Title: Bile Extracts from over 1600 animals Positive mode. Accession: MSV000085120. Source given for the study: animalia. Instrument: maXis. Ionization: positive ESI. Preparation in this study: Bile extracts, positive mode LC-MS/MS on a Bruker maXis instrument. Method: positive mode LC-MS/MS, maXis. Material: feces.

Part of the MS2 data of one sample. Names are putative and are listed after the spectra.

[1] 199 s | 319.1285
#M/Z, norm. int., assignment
197.0792, 5, C10H13O4+
198.0804, 8, 
200.1083, 6, C13H14NO+
209.1033, 4, 
210.0937, 5, 
212.0959, 11, 
213.1019, 27, C13H13N2O+
214.1019, 4, 
225.0655, 8, C13H9N2O2+ (loss of C3H10O3)
226.0729, 45, 
227.0796, 8, C13H11N2O2+ (loss of C3H8O3)
227.1180, 10, C14H15N2O+ (loss of C2H4O4)
228.1019, 7, C14H14NO2+ (loss of C2H5NO3)
229.0983, 16, C13H13N2O2+ (loss of C3H6O3)
240.0898, 24, 
241.0974, 100, C14H13N2O2+ (loss of C2H6O3)
242.1009, 21, 
255.1134, 20, C15H15N2O2+ (loss of CH2O2 + H2O)
256.0971, 42, C15H14NO3+ (loss of CH5NO2)
257.0993, 8, 
283.1077, 22, C16H15N2O3+ (loss of 2 H2O)
284.1076, 6, 
[2] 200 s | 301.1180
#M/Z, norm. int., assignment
146.0606, 7, C9H8NO+
162.0607, 13, 
172.0613, 7, C7H10NO4+
186.0942, 12, 
197.0727, 14, 
198.0756, 15, C9H12NO4+
199.0904, 8, 
199.1183, 10, 
200.1138, 10, 
210.0883, 12, 
211.0886, 8, 
212.0955, 28, 
213.1012, 39, C13H13N2O+ (loss of C3H4O3)
225.0648, 30, C13H9N2O2+ (loss of C3H8O2)
226.0380, 11, 
226.0736, 53, 
227.0696, 11, C14H11O3+ (loss of C2H6N2O)
227.1217, 15, 
228.0981, 12, 
229.0954, 9, C13H13N2O2+ (loss of C3H4O2)
240.0674, 14, C14H10NO3+ (loss of C2H7NO)
240.0930, 43, 
241.0962, 100, C14H13N2O2+ (loss of C2H4O2)
242.0979, 16, 
255.1171, 34, 
256.0990, 54, 
257.0887, 7, 
257.1087, 10, 
[3] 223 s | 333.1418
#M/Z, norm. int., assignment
198.0822, 4, 
212.0992, 7, 
213.1044, 23, 
225.0625, 6, 
226.0746, 35, 
227.0746, 7, 
227.1152, 9, 
229.0983, 18, C13H13N2O2+
240.0889, 17, 
241.0965, 100, C14H13N2O2+ (loss of C3H8O3)
242.0989, 16, 
255.1157, 17, 
283.1054, 22, C16H15N2O3+ (loss of CH6O2)
284.1111, 5, 
[4] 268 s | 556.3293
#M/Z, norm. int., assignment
126.0236, 29, 
131.0869, 8, 
157.1013, 12, C12H13+
159.1154, 11, C12H15+
185.1291, 6, 
187.1479, 15, C14H19+
197.1361, 7, C12H21S+
199.1514, 8, C12H23S+
209.1351, 9, C13H21S+
211.1499, 10, C13H23S+
225.1653, 6, 
241.1596, 7, 
250.1086, 11, 
251.1808, 18, 
253.1921, 11, 
269.1892, 22, C19H25O+
349.2897, 11, 
367.2992, 29, 
377.2828, 28, C27H37O+
378.2798, 9, 
395.2939, 100, 
396.2965, 27, 
397.3042, 7, 
457.3279, 8, 
502.2979, 33, C29H44NO4S+ (loss of 3 H2O)
503.2942, 8, 
520.3065, 48, C29H46NO5S+ (loss of 2 H2O)
521.3112, 18, 
[5] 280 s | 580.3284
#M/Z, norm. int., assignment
148.0046, 100, 
149.0052, 6, 
150.0008, 4, 
242.0409, 5, 
401.2833, 6, 
402.2866, 4, 
419.2933, 6, 
437.3041, 28, 
438.3064, 8, 
453.3014, 6, 
455.3102, 23, C27H44NaO4+
456.3221, 6, 
473.3219, 17, 
474.3241, 5, 
526.2953, 29, 
527.2942, 9, 
528.2970, 4, 
538.2335, 4, 
544.3038, 7, 
556.2529, 5, 
560.3033, 3, 
578.2410, 3, 
578.2781, 3, 
580.3256, 4, precursor
[6] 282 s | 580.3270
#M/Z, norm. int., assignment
148.0053, 100, C4H6NO3S+
149.0082, 3, 
150.0024, 4, C3H4NO6+
294.0329, 3, 
401.2870, 3, 
419.2874, 3, 
437.3024, 18, 
438.3030, 7, 
455.3089, 11, C27H44NaO4+
456.3168, 4, C25H46NO4S+
473.3243, 22, 
474.3235, 6, 
526.2972, 22, 
527.3004, 8, 
542.2593, 4, 
544.3043, 3, 
560.2733, 3, 
580.3204, 5, precursor
[7] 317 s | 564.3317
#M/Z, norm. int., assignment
148.0054, 100, C4H6NO3S+
149.0045, 3, 
366.1718, 4, 
378.1693, 4, C18H29NNaO4S+
526.2977, 11, 
527.3029, 4, 
528.2336, 6, 
528.3077, 64, 
529.3115, 20, 
530.3190, 7, 
544.2645, 3, 
544.3018, 4, 
546.3134, 9, 
547.3194, 4, 
562.3044, 4, 
[8] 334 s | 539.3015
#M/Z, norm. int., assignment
126.0209, 3, 
184.0616, 4, 
201.1630, 3, 
315.1179, 3, 
381.3160, 4, 
423.3002, 6, 
441.3328, 100, C27H46NaO3+ (loss of H2O4S)
442.3381, 23, 
443.3461, 5, C27H48NaO3+ (loss of O4S)
459.3474, 22, C27H48NaO4+ (loss of SO3)
460.3396, 7, 
506.2973, 3, 
506.3374, 5, 

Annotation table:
1 (319.1285): Ion C16H19N2O5+, likely [M+H]+ of C16H18N2O5; structure open.
Possible structures for C16H18N2O5 [M+H]+ (probability): C=CC1=C(C)C(O)(C=C2NC(=O)C(CCC(=O)O)=C2C)NC1=O: 0.10 | C=CC1=C(C)C(=O)NC1(O)C=C1NC(=O)C(CCC(=O)O)=C1C: 0.08 | C=CC1=C(C)C(=O)NC1=CC1(O)NC(=O)C(CCC(=O)O)=C1C: 0.05 | other: 0.77
2 (301.1180): Composition C16H17N2O4+; not identified further. (p = 1.00).
Possible structures for C16H16N2O4 [M+H]+ (probability): C=CC1=C(C)C(=CC2=NC(=O)C(CCC(=O)O)=C2C)NC1=O: 0.14 | CCc1cc(=O)n(C)c2c1C(=O)C1=C(NC(O)C=C1C)C2=O: 0.04 | other: 0.82
3 (333.1418): Ion C17H21N2O5+, likely [M+H]+ of C17H20N2O5; structure open.
4 (556.3293): Level 3: related to the [M+H]+ ion of a known compound, CC(C=CC(=O)NCCS(=O)(=O)O)C1CCC2C3C(O)C(O)C4CC(O)CCC4(C)C3CCC12C, with +C3H6 (+42.0470 Da). Ion C29H50NO7S+, neutral C29H49NO7S. The link is tentative.
5 (580.3284): Ion C29H51NNaO7S+, likely [M+Na]+ of C29H51NO7S; structure open. Class: Steroids and steroid derivatives. (p = 0.95).
Possible structures for C29H51NO7S [M+Na]+ (probability): CC(CCCC(C)C1CCC2C3C(O)CC4CC(O)CCC4(C)C3CC(O)C12C)C(=O)NCCS(=O)(=O)O: 0.08 | CC(CCCC(C)C1C(O)CC2C3C(O)CC4CC(O)CCC4(C)C3CCC21C)C(=O)NCCS(=O)(=O)O (in silico): 0.05 | CC(CCCC(C)C1CCC2C3C(O)CC4CC(O)CC(O)C4(C)C3CCC12C)C(=O)NCCS(=O)(=O)O: 0.04 | other: 0.83
6 (580.3270): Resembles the [M+Na]+ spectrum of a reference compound (CC(CCC(=O)NCCS(=O)(=O)O)C1C(O)CC2C3C(O)CC4CC(O)CCC4(C)C3CCC21C, m/z 538.2809); the precursor differs by +C3H6. Ion C29H51NNaO7S+, neutral C29H51NO7S. Treat the relationship as a lead only.
7 (564.3317): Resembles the [M+Na]+ spectrum of Taurodeoxycholic acid (CC(CCC(=O)NCCS(=O)(=O)O)C1CCC2C3CCC4CC(O)CCC4(C)C3CC(O)C12C, m/z 522.2860); the precursor differs by +C3H6. Likely C29H51NO6S, observed as [M+Na]+. The scaffold is a hypothesis.
8 (539.3015): Ion C27H48NaO7S+, likely [M+Na]+ of C27H48O7S; structure open. Class: Steroids and steroid derivatives.
